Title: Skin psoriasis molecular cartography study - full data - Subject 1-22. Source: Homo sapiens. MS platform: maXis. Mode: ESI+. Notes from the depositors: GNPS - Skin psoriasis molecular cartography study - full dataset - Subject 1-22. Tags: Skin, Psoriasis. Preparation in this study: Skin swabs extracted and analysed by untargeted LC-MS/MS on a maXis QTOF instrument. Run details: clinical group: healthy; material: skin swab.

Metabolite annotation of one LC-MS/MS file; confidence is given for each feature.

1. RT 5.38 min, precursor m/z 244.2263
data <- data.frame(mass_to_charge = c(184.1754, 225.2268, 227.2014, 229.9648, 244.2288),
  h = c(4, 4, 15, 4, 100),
  ion = c(NA, NA, "C14H27O2+ loss of NH3", NA, "C14H30NO2+ (precursor)"))
-> The ion is C14H30NO2+.

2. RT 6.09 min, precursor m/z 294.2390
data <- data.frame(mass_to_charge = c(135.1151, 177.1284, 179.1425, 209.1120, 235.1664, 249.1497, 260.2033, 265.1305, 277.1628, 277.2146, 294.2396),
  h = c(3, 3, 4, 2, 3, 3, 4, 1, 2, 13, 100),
  ion = c(NA, NA, NA, NA, "C13H24NaO2+ loss of C3H9N", NA, NA, NA, NA, "C16H30NaO2+ loss of NH3", "C16H33NNaO2+ (precursor)"))
-> The ion is C16H33NNaO2+. Another ion of the same compound would help confirm this.

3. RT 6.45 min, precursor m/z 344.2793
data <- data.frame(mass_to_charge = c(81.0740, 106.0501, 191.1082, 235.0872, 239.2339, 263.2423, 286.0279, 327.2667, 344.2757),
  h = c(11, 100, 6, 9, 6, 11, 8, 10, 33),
  ion = c(NA, "C3H8NO3+", NA, NA, NA, NA, NA, NA, "C19H38NO4+ (precursor)"))
-> The ion is C19H38NO4+. Class: Carboxylic acids and derivatives.

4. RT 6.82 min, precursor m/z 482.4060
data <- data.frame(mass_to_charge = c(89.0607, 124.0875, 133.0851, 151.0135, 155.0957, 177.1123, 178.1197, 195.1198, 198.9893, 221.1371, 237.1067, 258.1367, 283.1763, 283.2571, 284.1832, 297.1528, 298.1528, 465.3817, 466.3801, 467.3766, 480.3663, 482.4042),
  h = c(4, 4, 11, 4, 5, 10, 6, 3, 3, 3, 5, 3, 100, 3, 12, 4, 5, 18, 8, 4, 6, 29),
  ion = c(NA, NA, NA, NA, NA, NA, NA, NA, NA, NA, NA, NA, "C12H27O7+ loss of C13H29N", NA, NA, NA, NA, "C25H53O7+ loss of NH3", NA, NA, NA, "C25H56NO7+ (precursor)"))
-> C25H56NO7+; most likely C25H52O7 as [M+NH4]+. No structure assigned.
Structure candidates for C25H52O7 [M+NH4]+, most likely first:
CCCCCCCCCCCCCOCCOCCOCCOCCOCCOCCO: 0.30
CCCCCCCCCCCC(C)OCCOCCOCCOCCOCCOCCO (in silico): 0.06
CCCCCCC(CCCCC)COCCOCCOCCOCCOCCOCCO: 0.03
something else: 0.61

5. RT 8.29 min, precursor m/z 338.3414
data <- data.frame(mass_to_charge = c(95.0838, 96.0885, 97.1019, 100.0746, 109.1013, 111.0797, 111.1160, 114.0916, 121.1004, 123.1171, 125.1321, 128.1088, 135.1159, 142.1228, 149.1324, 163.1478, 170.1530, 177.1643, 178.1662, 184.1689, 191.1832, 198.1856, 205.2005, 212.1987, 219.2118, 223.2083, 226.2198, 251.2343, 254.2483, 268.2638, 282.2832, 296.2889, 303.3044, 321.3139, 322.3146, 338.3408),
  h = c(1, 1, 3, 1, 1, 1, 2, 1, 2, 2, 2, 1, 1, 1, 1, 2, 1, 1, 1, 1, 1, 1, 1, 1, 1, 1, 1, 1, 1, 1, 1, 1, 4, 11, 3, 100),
  ion = c(NA, NA, "C7H13+", "C5H10NO+", "C8H13+", "C7H11O+", "C8H15+", "C6H12NO+", "C9H13+", "C9H15+", "C9H17+", NA, "C10H15+", "C8H16NO+ loss of C14H28", "C11H17+ loss of C11H27NO", "C12H19+ loss of C10H25NO", "C10H20NO+ loss of C12H24", "C13H21+ loss of C9H23NO", NA, "C11H22NO+ loss of C11H22", NA, "C12H24NO+ loss of C10H20", NA, NA, NA, NA, NA, NA, "C16H32NO+ loss of C6H12", "C17H34NO+ loss of C5H10", NA, NA, "C22H39+ loss of H2O + NH3", "C22H41O+ loss of NH3", NA, "C22H44NO+ (precursor)"))
-> The ion is C22H44NO+. Class: Fatty Acyls.

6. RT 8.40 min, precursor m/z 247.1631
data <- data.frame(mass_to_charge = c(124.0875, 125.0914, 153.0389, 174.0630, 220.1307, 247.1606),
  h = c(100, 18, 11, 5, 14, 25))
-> Unassigned.

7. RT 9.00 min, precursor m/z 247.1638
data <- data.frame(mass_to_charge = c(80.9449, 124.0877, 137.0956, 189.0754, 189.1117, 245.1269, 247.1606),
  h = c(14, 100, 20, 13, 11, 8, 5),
  ion = c(NA, "C6H10N3+ loss of C6H9N3", "C7H11N3+•", NA, NA, NA, NA))
-> The ion is C12H19N6+.
